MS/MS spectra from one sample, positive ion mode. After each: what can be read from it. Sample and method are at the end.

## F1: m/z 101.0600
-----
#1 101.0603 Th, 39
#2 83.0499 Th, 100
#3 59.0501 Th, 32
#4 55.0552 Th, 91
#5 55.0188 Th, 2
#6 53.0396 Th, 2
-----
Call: The ion is C5H9O2+. Class: Lactones. May be an in-source fragment. Confidence 1.00. Observed at 660 s.

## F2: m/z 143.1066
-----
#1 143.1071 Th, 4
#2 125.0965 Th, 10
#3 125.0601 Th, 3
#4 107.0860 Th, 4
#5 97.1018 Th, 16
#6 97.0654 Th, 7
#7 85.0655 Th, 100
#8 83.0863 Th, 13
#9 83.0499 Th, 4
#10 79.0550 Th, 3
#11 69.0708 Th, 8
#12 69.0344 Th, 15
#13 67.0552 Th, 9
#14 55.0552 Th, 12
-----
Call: Ion C8H15O2+, likely [M+H]+ of C8H14O2; structure open. Confidence 0.78. Observed at 657 s.

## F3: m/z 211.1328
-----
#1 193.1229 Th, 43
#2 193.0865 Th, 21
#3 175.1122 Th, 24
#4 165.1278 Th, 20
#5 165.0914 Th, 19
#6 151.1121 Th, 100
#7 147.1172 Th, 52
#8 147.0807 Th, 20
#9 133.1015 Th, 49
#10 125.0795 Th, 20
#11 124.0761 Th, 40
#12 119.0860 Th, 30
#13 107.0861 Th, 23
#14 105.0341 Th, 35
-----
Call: Ion C12H19O3+, likely [M+H]+ of C12H18O3; structure open. Confidence 0.90. Observed at 656 s.
Ranked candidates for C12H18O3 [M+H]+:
- Jasmonic acid, CCC=CCC1C(=O)CCC1CC(=O)O (0.26)
- Botryosphaerinone, CCC=CCC1CC(=O)CC1CC(=O)O (0.04)
- CCC=CCC12OC1CCC2CC(=O)O (0.03)
- none of these (0.67)

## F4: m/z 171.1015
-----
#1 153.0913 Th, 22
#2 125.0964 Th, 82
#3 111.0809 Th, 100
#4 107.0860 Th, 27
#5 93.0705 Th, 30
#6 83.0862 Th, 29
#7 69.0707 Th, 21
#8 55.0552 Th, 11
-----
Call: The ion is C9H15O3+. Confidence 1.00. Observed at 660 s.

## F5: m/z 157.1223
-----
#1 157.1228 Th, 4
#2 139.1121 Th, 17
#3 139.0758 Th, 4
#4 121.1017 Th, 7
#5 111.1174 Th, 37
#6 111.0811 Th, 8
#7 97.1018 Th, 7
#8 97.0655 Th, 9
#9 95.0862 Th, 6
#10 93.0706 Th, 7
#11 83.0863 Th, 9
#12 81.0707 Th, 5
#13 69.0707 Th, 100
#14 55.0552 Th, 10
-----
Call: Ion C9H17O2+, likely [M+H]+ of C9H16O2; structure open. Class: Lactones. Confidence 1.00. Observed at 657 s.
Ranked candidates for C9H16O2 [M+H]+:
- Delta-nonalactone, CCCCC1CCCC(=O)O1 (0.05)
- 5-butan-2-yl-3-methyloxolan-2-one, CCC(C)C1CC(C)C(=O)O1 (0.04)
- 3-methyl-6-propyloxan-2-one, CCCC1CCC(C)C(=O)O1 (0.04)
- 7-ethyl-3-methyloxepan-2-one, CCC1CCCC(C)C(=O)O1 (0.04)
- none of these (0.83)

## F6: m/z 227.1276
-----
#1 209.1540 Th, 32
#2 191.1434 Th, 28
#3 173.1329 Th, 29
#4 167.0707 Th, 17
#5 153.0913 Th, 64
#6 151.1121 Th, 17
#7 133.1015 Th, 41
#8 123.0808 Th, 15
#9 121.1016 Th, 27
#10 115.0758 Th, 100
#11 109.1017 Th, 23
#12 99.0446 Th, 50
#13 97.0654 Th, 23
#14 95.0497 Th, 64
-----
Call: Ion C12H19O4+, likely [M+H]+ of C12H18O4; structure open. Confidence 0.95. Observed at 658 s.

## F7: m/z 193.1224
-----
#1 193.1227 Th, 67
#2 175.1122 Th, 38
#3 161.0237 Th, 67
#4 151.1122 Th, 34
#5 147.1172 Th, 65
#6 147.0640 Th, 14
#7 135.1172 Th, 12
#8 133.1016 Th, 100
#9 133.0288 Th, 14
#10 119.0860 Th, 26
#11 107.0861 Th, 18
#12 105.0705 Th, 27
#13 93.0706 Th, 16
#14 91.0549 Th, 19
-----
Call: The ion is C12H17O2+. Confidence 1.00. Observed at 661 s.
Ranked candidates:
- Jasmonic acid, CCC=CCC1C(=O)CCC1CC(=O)O as [M+H-H2O]+ (0.24)
- C=C(C)C1C=CC2(C)OC(=O)CC2C1 as [M+H]+ (0.03)
- none of these (0.73)

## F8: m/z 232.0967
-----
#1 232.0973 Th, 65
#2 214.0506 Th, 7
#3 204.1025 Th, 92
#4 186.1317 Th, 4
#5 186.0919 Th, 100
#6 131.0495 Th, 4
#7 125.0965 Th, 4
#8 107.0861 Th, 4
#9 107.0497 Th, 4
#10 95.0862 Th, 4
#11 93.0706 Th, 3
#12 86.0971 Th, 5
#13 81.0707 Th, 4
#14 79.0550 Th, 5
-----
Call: The ion is C13H14NO3+. Confidence 0.92. Observed at 665 s.

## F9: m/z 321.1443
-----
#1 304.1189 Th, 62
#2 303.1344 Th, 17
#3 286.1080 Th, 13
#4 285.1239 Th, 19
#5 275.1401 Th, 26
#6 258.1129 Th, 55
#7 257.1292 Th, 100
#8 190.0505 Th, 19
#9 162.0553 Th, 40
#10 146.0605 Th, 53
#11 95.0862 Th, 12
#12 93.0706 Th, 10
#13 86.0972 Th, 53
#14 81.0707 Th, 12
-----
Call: Ion formula probably C16H21N2O5+. Another ion of the same compound would help confirm this. Confidence 0.84. Observed at 656 s.

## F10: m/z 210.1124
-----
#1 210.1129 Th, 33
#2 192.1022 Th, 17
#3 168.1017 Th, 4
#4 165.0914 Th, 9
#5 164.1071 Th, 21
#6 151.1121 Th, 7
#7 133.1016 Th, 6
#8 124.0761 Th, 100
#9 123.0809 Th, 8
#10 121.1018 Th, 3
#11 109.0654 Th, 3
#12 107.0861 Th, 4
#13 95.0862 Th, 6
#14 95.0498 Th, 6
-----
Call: Ion C11H16NO3+, likely [M+H]+ of C11H15NO3; structure open. Confidence 0.80. Observed at 657 s.

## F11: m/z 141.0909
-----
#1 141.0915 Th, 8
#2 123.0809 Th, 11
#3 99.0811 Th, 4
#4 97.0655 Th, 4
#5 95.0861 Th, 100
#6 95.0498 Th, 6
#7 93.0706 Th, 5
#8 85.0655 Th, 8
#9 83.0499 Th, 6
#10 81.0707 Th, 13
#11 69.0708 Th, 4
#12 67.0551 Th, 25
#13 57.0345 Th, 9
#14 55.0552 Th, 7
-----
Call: Level 3: related to FA 9:2, with -CH2 (-14.0157 Da). Likely C8H12O2, observed as [M+H]+. Suggests one CH2 fewer (demethylated form or lower homolog). The formula is firmer than the structure. Observed at 658 s.

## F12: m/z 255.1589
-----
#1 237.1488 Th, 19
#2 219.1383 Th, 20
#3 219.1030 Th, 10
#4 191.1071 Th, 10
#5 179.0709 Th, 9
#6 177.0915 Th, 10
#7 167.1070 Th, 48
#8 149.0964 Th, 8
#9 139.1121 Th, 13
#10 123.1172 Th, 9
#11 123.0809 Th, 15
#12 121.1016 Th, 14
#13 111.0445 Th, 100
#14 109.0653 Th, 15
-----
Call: Ion formula probably C14H23O4+. Confidence 0.81. Observed at 660 s.

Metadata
Species: Mus musculus
Mass spectrometer: Q-Exactive
Study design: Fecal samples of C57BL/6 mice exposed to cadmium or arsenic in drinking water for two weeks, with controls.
Medium: drinking water
Material: feces
Time: 2 weeks exposure
Strain: C57BL/6
Method: nanoLC Q-Exactive positive DDA
Project: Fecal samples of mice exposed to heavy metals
